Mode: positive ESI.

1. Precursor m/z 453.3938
149.1301 15
153.1264 100 C10H17O+
154.1291 16
155.1027 3
157.0901 2
167.1412 5
171.1378 34 C10H19O2+
172.1448 4
173.1158 2
179.0718 2
185.1534 4
193.0847 3
209.0747 2
227.2055 3
237.1120 3
295.1491 4
451.2292 3
451.3040 2
-> C28H53O4+; most likely C28H52O4 as [M+H]+. No structure assigned. Likely class: Fatty Acyls. Estimated probability 0.97. Eluted at 422 s.

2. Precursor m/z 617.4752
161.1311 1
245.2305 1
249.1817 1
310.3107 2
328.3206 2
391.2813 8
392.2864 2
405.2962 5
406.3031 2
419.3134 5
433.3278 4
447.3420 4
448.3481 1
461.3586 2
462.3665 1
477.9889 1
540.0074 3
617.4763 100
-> Unassigned. Eluted at 447 s.

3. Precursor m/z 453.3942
149.1315 7 C11H17+
153.1269 100 C10H17O+
154.1313 10
167.1428 8 C11H19O+
171.1379 40 C10H19O2+
172.1426 4
177.1613 4
191.1792 4 C14H23+
195.1739 3
209.1908 4
227.1990 5
-> Ion formula C28H53O4+; adduct and structure open. Estimated probability 1.00. Eluted at 424 s.

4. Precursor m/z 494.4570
156.1387 3
226.2164 5 C14H28NO+
233.2261 4 C17H29+
251.2364 6 C17H31O+
268.2633 100 C17H34NO+
269.2669 21
286.2739 13 C17H36NO2+
287.2759 3
-> Best ion formula, uncertain: C31H60NO3+. Estimated probability 0.75. Eluted at 424 s.

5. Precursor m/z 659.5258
145.1006 3 C11H13+
159.1165 7 C12H15+
161.1321 4 C12H17+
199.1475 3 C15H19+
213.1629 6 C16H21+
227.1434 5 C16H19O+
227.1796 5 C17H23+
245.1537 22 C16H21O2+
246.1557 3
319.2421 10 C24H31+
337.2533 25
338.2570 7
355.2633 43 C24H35O2+
356.2662 11
397.3102 100 C27H41O2+
398.3144 29
399.3178 5
415.3226 6
-> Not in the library, but it fragments like *OC1CCC2(C)C(C1)CC(O)C1C2CC(O)C2(C)C(C(C)CCC(=O)O)CCC12 with * = one 14:1 acyl chain offset by +42.0470 = +C3H6. Ion C41H71O6+, neutral C41H70O6. Suggests C3H6 more (longer chain). The formula is firmer than the structure. Eluted at 389 s.

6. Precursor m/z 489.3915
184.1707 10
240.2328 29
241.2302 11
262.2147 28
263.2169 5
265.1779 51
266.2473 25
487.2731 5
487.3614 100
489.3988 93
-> No annotation. Eluted at 392 s.

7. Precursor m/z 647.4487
189.1628 1
251.1245 8 C12H20NaO4+
307.1872 37 C16H28NaO4+
308.1898 7
363.2511 7 C22H35O4+
364.2541 2
421.2566 24 C24H37O6+
422.2600 6
423.2662 2
477.3182 18 C26H46NaO6+
478.3200 4
479.3187 1
493.4244 2 C31H57O4+
494.4252 1
515.4078 4 C33H55O4+
516.4142 2
645.4604 1
647.4493 100 C36H64NaO8+ (precursor)
-> C36H64NaO8+; most likely C36H64O8 as [M+Na]+. No structure assigned. Estimated probability 0.92. Eluted at 413 s.

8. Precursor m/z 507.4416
147.1160 54 C11H15+
149.1320 42 C11H17+
151.1109 26 C10H15O+
161.1321 51 C12H17+
163.1478 32 C12H19+
165.1275 34 C11H17O+
165.1634 16 C12H21+
175.1476 48 C13H19+
179.1421 25 C12H19O+
189.1631 26 C14H21+
193.1580 17 C13H21O+
245.2261 100 C18H29+
246.2291 19
263.2368 89 C18H31O+
264.2388 20
280.2636 58
282.2776 21
300.2893 19
-> Ion formula C32H59O4+; adduct and structure open. Estimated probability 1.00. Eluted at 410 s.

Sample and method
MS platform: maXis
Preparation in this study: Chemically synthesized acyl ester mixtures; LC-MS/MS on Bruker maXis HD Q-ToF, Kinetex polar C18 column, water/acetonitrile with 0.1% formic acid gradient, positive mode.
Material: synthetic acyl ester mixture with fatty acid C14:1
Run type: standard
Method: LC-MS/MS, maXis Q-ToF, positive mode
Project: Synthetic mixtures of acyl esters
